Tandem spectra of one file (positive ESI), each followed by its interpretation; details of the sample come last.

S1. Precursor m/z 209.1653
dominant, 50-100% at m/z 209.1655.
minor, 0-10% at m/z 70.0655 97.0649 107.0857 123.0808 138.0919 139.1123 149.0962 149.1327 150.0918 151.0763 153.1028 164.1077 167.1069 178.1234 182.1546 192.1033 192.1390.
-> Ion formula probably C12H21N2O+. Confidence 0.54. Eluted at 3.5 min.
Annotated peaks: 70.0655 C4H8N+ (C8H13NO lost); 97.0649 C6H9O+ (C6H12N2 lost); 107.0857 C8H11+ (C4H10N2O lost); 123.0808 C8H11O+ (C4H10N2 lost); 138.0919 C8H12NO+ (C4H9N lost); 139.1123 C9H15O+ (C3H6N2 lost); 149.0962 C10H13O+ (C2H8N2 lost); 149.1327 C11H17+ (CH4N2O lost); 150.0918 C9H12NO+ (C3H9N lost); 153.1028 C8H13N2O+ (C4H8 lost); 164.1077 C10H14NO+ (C2H7N lost); 178.1234 C11H16NO+ (CH5N lost); 182.1546 C11H20NO+ (HCN lost); 192.1390 C12H18NO+ (NH3 lost); 209.1655 C12H21N2O+ precursor

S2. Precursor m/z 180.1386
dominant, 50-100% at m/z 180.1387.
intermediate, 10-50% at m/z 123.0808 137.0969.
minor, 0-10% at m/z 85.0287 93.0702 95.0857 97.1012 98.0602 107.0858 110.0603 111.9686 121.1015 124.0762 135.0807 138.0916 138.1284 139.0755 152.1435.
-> The ion is C11H18NO+. Confidence 1.00. Eluted at 4.0 min.
Annotated peaks: 93.0702 C7H9+ (C4H9NO lost); 95.0857 C7H11+ (C4H7NO lost); 97.1012 C7H13+ (C4H5NO lost); 98.0602 C5H8NO+ (C6H10 lost); 107.0858 C8H11+ (C3H7NO lost); 110.0603 C6H8NO+ (C5H10 lost); 121.1015 C9H13+ (C2H5NO lost); 123.0808 C8H11O+ (C3H7N lost); 124.0762 C7H10NO+ (C4H8 lost); 135.0807 C9H11O+ (C2H7N lost); 137.0969 C9H13O+ (C2H5N lost); 138.0916 C8H12NO+ (C3H6 lost); 138.1284 C9H16N+ (C2H2O lost); 152.1435 C10H18N+ (CO lost); 180.1387 C11H18NO+ precursor

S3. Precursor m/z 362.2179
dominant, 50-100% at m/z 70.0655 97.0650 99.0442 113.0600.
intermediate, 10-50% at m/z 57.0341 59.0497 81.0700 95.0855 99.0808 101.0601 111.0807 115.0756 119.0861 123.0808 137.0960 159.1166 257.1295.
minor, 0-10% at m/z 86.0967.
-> The ion is C17H32NO7+. Confidence 0.98. Eluted at 3.7 min.
Annotated peaks: 57.0341 C3H5O+; 59.0497 C3H7O+; 81.0700 C6H9+; 95.0855 C7H11+; 97.0650 C6H9O+; 99.0442 C5H7O2+; 99.0808 C6H11O+; 101.0601 C5H9O2+; 111.0807 C7H11O+; 113.0600 C6H9O2+; 115.0756 C6H11O2+; 119.0861 C9H11+; 123.0808 C8H11O+; 137.0960 C9H13O+; 159.1166 C12H15+

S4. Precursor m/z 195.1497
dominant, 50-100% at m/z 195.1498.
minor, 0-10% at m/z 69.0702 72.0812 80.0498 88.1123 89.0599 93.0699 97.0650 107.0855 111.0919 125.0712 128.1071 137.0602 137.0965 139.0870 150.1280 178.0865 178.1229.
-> Ion formula probably C11H19N2O+. Confidence 0.72. Eluted at 3.4 min.
Annotated peaks: 69.0702 C5H9+ (C6H10N2O lost); 72.0812 C4H10N+ (C7H9NO lost); 80.0498 C5H6N+ (C6H13NO lost); 88.1123 C5H14N+ (C6H5NO lost); 93.0699 C7H9+ (C4H10N2O lost); 97.0650 C6H9O+ (C5H10N2 lost); 107.0855 C8H11+ (C3H8N2O lost); 111.0919 C6H11N2+ (C5H8O lost); 125.0712 C6H9N2O+ (C5H10 lost); 128.1071 C7H14NO+ (C4H5N lost); 137.0965 C9H13O+ (C2H6N2 lost); 139.0870 C7H11N2O+ (C4H8 lost); 150.1280 C10H16N+ (CH3NO lost); 178.1229 C11H16NO+ (NH3 lost); 195.1498 C11H19N2O+ precursor

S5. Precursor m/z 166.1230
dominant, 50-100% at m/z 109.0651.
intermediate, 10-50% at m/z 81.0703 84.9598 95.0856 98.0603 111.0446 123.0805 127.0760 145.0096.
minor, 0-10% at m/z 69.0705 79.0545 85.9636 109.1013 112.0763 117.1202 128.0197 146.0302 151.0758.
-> The ion is C10H16NO+. Confidence 0.99. Eluted at 3.4 min.
Annotated peaks: 69.0705 C5H9+ (C5H7NO lost); 79.0545 C6H7+ (C4H9NO lost); 81.0703 C6H9+ (C4H7NO lost); 95.0856 C7H11+ (C3H5NO lost); 98.0603 C5H8NO+ (C5H8 lost); 109.0651 C7H9O+ (C3H7N lost); 109.1013 C8H13+ (C2H3NO lost); 112.0763 C6H10NO+ (C4H6 lost); 123.0805 C8H11O+ (C2H5N lost)

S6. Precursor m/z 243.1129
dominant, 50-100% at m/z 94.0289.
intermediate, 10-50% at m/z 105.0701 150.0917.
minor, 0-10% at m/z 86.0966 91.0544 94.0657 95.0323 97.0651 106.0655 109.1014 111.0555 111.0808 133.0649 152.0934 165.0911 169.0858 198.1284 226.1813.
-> The ion is C14H15N2O2+. Confidence 0.91. Eluted at 4.0 min.
Annotated peaks: 91.0544 C7H7+ (C7H8N2O2 lost); 94.0289 C5H4NO+ (C9H11NO lost); 105.0701 C8H9+ (C6H6N2O2 lost); 111.0555 C5H7N2O+ (C9H8O lost); 150.0917 C9H12NO+ (C5H3NO lost)

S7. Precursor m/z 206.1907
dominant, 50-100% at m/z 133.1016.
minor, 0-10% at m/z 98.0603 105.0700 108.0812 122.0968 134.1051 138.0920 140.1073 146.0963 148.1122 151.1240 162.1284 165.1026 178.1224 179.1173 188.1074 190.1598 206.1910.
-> The ion is C14H24N+. Confidence 1.00. Eluted at 3.5 min.
Annotated peaks: 133.1016 C10H13+ (C4H11N lost); 206.1910 C14H24N+ precursor

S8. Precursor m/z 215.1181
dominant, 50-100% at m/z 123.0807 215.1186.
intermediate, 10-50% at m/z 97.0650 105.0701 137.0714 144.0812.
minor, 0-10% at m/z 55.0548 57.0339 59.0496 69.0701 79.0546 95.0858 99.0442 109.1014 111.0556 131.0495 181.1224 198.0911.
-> The ion is C13H15N2O+. Confidence 0.97. Eluted at 3.4 min.
Annotated peaks: 55.0548 C4H7+ (C9H8N2O lost); 57.0339 C3H5O+ (C10H10N2 lost); 59.0496 C3H7O+ (C10H8N2 lost); 69.0701 C5H9+ (C8H6N2O lost); 79.0546 C6H7+ (C7H8N2O lost); 95.0858 C7H11+ (C6H4N2O lost); 97.0650 C6H9O+ (C7H6N2 lost); 105.0701 C8H9+ (C5H6N2O lost); 111.0556 C5H7N2O+ (C8H8 lost); 123.0807 C8H11O+ (C5H4N2 lost); 131.0495 C9H7O+ (C4H8N2 lost); 137.0714 C7H9N2O+ (C6H6 lost); 144.0812 C10H10N+ (C3H5NO lost); 198.0911 C13H12NO+ (NH3 lost); 215.1186 C13H15N2O+ precursor

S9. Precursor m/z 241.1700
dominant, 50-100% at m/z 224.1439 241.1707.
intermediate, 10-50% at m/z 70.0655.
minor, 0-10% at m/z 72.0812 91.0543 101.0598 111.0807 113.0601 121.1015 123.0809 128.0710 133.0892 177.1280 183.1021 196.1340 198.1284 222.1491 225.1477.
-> The ion is C16H21N2+. Confidence 0.99. Eluted at 3.4 min.
Annotated peaks: 70.0655 C4H8N+ (C12H13N lost); 72.0812 C4H10N+ (C12H11N lost); 91.0543 C7H7+ (C9H14N2 lost); 121.1015 C9H13+ (C7H8N2 lost); 198.1284 C14H16N+ (C2H5N lost); 224.1439 C16H18N+ (NH3 lost); 241.1707 C16H21N2+ precursor

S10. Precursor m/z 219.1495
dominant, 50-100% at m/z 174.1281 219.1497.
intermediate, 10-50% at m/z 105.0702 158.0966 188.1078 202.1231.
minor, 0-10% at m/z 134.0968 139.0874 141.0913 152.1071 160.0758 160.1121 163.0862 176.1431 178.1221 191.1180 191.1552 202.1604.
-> Ion C13H19N2O+, likely [M+H]+ of C13H18N2O; structure open. Confidence 0.84. Eluted at 3.7 min.
Annotated peaks: 105.0702 C8H9+ (C5H10N2O lost); 134.0968 C9H12N+ (C4H7NO lost); 139.0874 C7H11N2O+ (C6H8 lost); 152.1071 C9H14NO+ (C4H5N lost); 158.0966 C11H12N+ (C2H7NO lost); 160.0758 C10H10NO+ (C3H9N lost); 160.1121 C11H14N+ (C2H5NO lost); 163.0862 C9H11N2O+ (C4H8 lost); 174.1281 C12H16N+ (CH3NO lost); 176.1431 C12H18N+ (HNCO lost); 178.1221 C11H16NO+ (C2H3N lost); 188.1078 C12H14NO+ (CH5N lost); 191.1180 C11H15N2O+ (C2H4 lost); 191.1552 C12H19N2+ (CO lost); 202.1231 C13H16NO+ (NH3 lost); 219.1497 C13H19N2O+ precursor

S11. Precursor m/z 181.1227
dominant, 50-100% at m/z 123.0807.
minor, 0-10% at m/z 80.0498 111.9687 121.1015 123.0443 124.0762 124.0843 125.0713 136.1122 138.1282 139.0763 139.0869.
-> Ion C11H17O2+, likely [M+H]+ of C11H16O2; structure open. Confidence 0.96. Eluted at 3.5 min.
Chance of each structure for C11H16O2 [M+H]+: 3,4,4-trimethyl-5-(2-oxopropyl)cyclopent-2-en-1-one, CC(=O)CC1C(=O)C=C(C)C1(C)C: 0.07; 3-methyl-2-(3-oxobutyl)cyclohex-2-en-1-one, CC(=O)CCC1=C(C)CCCC1=O: 0.06; other: 0.87
Annotated peaks: 121.1015 C9H13+ (C2H4O2 lost); 123.0807 C8H11O+ (C3H6O lost)

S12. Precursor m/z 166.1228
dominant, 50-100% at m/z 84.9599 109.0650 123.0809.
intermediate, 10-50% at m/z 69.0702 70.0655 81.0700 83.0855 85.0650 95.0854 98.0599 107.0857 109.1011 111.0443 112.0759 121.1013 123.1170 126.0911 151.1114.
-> The ion is C10H16NO+. Confidence 0.99. Eluted at 3.9 min.
Annotated peaks: 69.0702 C5H9+ (C5H7NO lost); 70.0655 C4H8N+ (C6H8O lost); 81.0700 C6H9+ (C4H7NO lost); 83.0855 C6H11+ (C4H5NO lost); 85.0650 C5H9O+ (C5H7N lost); 95.0854 C7H11+ (C3H5NO lost); 98.0599 C5H8NO+ (C5H8 lost); 107.0857 C8H11+ (C2H5NO lost); 109.0650 C7H9O+ (C3H7N lost); 109.1011 C8H13+ (C2H3NO lost); 112.0759 C6H10NO+ (C4H6 lost); 121.1013 C9H13+ (CH3NO lost); 123.0809 C8H11O+ (C2H5N lost); 123.1170 C9H15+ (HNCO lost); 126.0911 C7H12NO+ (C3H4 lost)

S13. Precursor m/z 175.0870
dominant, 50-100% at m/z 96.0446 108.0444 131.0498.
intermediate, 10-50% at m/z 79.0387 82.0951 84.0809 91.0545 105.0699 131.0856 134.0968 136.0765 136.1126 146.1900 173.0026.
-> Ion C10H11N2O+, likely [M+H]+ of C10H10N2O; structure open. Confidence 0.76. Eluted at 3.4 min.
Chance of each structure for C10H10N2O [M+H]+: N-but-3-ynylpyridine-3-carboxamide, C#CCCNC(=O)c1cccnc1: 0.41; other: 0.59
Annotated peaks: 91.0545 C7H7+ (C3H4N2O lost); 96.0446 C5H6NO+ (C5H5N lost); 105.0699 C8H9+ (C2H2N2O lost); 108.0444 C6H6NO+ (C4H5N lost); 131.0498 C9H7O+ (CH4N2 lost); 136.0765 C8H10NO+ (C2HN lost)

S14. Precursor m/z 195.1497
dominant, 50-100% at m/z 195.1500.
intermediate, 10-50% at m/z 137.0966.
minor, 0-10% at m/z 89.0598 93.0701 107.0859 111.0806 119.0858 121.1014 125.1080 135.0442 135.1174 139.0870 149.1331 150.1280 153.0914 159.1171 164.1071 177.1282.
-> The ion is C11H19N2O+. Confidence 0.91. Eluted at 3.8 min.
Annotated peaks: 93.0701 C7H9+ (C4H10N2O lost); 107.0859 C8H11+ (C3H8N2O lost); 111.0806 C7H11O+ (C4H8N2 lost); 119.0858 C9H11+ (C2H8N2O lost); 121.1014 C9H13+ (C2H6N2O lost); 125.1080 C7H13N2+ (C4H6O lost); 135.1174 C10H15+ (CH4N2O lost); 137.0966 C9H13O+ (C2H6N2 lost); 139.0870 C7H11N2O+ (C4H8 lost); 150.1280 C10H16N+ (CH3NO lost); 164.1071 C10H14NO+ (CH5N lost); 195.1500 C11H19N2O+ precursor

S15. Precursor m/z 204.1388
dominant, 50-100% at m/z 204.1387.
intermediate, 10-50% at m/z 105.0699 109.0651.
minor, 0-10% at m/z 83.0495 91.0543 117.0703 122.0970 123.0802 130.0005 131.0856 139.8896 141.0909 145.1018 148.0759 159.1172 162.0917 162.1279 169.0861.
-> The ion is C13H18NO+. Confidence 0.99. Eluted at 4.1 min.
Annotated peaks: 83.0495 C5H7O+ (C8H11N lost); 91.0543 C7H7+ (C6H11NO lost); 105.0699 C8H9+ (C5H9NO lost); 109.0651 C7H9O+ (C6H9N lost); 117.0703 C9H9+ (C4H9NO lost); 122.0970 C8H12N+ (C5H6O lost); 123.0802 C8H11O+ (C5H7N lost); 131.0856 C10H11+ (C3H7NO lost); 145.1018 C11H13+ (C2H5NO lost); 148.0759 C9H10NO+ (C4H8 lost); 159.1172 C12H15+ (CH3NO lost); 162.0917 C10H12NO+ (C3H6 lost); 162.1279 C11H16N+ (C2H2O lost); 204.1387 C13H18NO+ precursor

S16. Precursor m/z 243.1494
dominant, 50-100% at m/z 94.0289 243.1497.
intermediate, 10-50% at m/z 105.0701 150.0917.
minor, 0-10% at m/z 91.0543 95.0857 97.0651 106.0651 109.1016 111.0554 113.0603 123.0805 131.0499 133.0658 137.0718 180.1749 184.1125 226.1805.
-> Ion C15H19N2O+, likely [M+H]+ of C15H18N2O; structure open. Confidence 0.91. Eluted at 4.0 min.
Chance of each structure for C15H18N2O [M+H]+: CC(C)C=C1N=C(CCc2ccccc2)NC1=O (in silico): 0.13; other: 0.87
Annotated peaks: 91.0543 C7H7+ (C8H12N2O lost); 94.0289 C5H4NO+ (C10H15N lost); 105.0701 C8H9+ (C7H10N2O lost); 150.0917 C9H12NO+ (C6H7N lost); 243.1497 C15H19N2O+ precursor

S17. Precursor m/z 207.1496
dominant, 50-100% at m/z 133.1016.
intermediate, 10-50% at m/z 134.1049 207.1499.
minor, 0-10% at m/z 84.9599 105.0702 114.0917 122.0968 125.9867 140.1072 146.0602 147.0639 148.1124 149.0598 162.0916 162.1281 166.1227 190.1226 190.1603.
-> Ion C12H19N2O+, likely [M+H]+ of C12H18N2O; structure open. Confidence 0.94. Eluted at 3.5 min.
Annotated peaks: 114.0917 C6H12NO+ (C6H7N lost); 133.1016 C10H13+ (C2H6N2O lost); 140.1072 C8H14NO+ (C4H5N lost); 162.1281 C11H16N+ (CH3NO lost); 190.1226 C12H16NO+ (NH3 lost); 207.1499 C12H19N2O+ precursor

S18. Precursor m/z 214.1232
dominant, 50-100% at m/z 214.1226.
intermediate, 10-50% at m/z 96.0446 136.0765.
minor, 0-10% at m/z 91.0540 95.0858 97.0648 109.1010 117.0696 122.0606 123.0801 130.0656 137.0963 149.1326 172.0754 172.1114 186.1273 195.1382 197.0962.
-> The ion is C14H16NO+. Confidence 0.99. Eluted at 4.1 min.
Annotated peaks: 91.0540 C7H7+ (C7H9NO lost); 95.0858 C7H11+ (C7H5NO lost); 96.0446 C5H6NO+ (C9H10 lost); 97.0648 C6H9O+ (C8H7N lost); 109.1010 C8H13+ (C6H3NO lost); 117.0696 C9H9+ (C5H7NO lost); 122.0606 C7H8NO+ (C7H8 lost); 123.0801 C8H11O+ (C6H5N lost); 130.0656 C9H8N+ (C5H8O lost); 136.0765 C8H10NO+ (C6H6 lost); 137.0963 C9H13O+ (C5H3N lost); 172.0754 C11H10NO+ (C3H6 lost); 186.1273 C13H16N+ (CO lost); 197.0962 C14H13O+ (NH3 lost); 214.1226 C14H16NO+ precursor

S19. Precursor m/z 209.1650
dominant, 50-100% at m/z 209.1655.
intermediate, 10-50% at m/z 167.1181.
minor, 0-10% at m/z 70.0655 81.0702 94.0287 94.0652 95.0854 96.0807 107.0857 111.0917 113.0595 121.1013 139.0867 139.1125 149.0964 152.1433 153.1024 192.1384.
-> The ion is C12H21N2O+. Confidence 0.98. Eluted at 4.0 min.
Annotated peaks: 70.0655 C4H8N+ (C8H13NO lost); 81.0702 C6H9+ (C6H12N2O lost); 94.0287 C5H4NO+ (C7H17N lost); 94.0652 C6H8N+ (C6H13NO lost); 95.0854 C7H11+ (C5H10N2O lost); 96.0807 C6H10N+ (C6H11NO lost); 107.0857 C8H11+ (C4H10N2O lost); 111.0917 C6H11N2+ (C6H10O lost); 121.1013 C9H13+ (C3H8N2O lost); 139.0867 C7H11N2O+ (C5H10 lost); 139.1125 C9H15O+ (C3H6N2 lost); 149.0964 C10H13O+ (C2H8N2 lost); 152.1433 C10H18N+ (C2H3NO lost); 153.1024 C8H13N2O+ (C4H8 lost); 167.1181 C9H15N2O+ (C3H6 lost); 192.1384 C12H18NO+ (NH3 lost); 209.1655 C12H21N2O+ precursor

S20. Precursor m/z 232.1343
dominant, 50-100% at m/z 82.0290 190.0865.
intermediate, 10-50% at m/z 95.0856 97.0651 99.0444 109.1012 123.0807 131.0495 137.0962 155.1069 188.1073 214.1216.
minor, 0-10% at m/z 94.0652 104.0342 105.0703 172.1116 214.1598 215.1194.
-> The ion is C14H18NO2+. Confidence 0.91. Eluted at 3.5 min.
Annotated peaks: 82.0290 C4H4NO+ (C10H14O lost); 94.0652 C6H8N+ (C8H10O2 lost); 95.0856 C7H11+ (C7H7NO2 lost); 97.0651 C6H9O+ (C8H9NO lost); 99.0444 C5H7O2+ (C9H11N lost); 105.0703 C8H9+ (C6H9NO2 lost); 109.1012 C8H13+ (C6H5NO2 lost); 123.0807 C8H11O+ (C6H7NO lost); 131.0495 C9H7O+ (C5H11NO lost); 137.0962 C9H13O+ (C5H5NO lost); 155.1069 C9H15O2+ (C5H3N lost); 172.1116 C12H14N+ (C2H4O2 lost); 188.1073 C12H14NO+ (C2H4O lost); 190.0865 C11H12NO2+ (C3H6 lost)

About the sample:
Sample origin: Homo sapiens
Acquired on: Q Exactive
Preparation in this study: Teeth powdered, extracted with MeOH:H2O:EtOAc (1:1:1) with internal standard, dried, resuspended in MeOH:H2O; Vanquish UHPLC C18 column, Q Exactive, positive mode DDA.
Material: tooth crown (enamel and dentin)
Method: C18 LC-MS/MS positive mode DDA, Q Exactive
Treatment: hydrogen peroxide bleaching
Title: phase 3 300 human teeth samples
Repository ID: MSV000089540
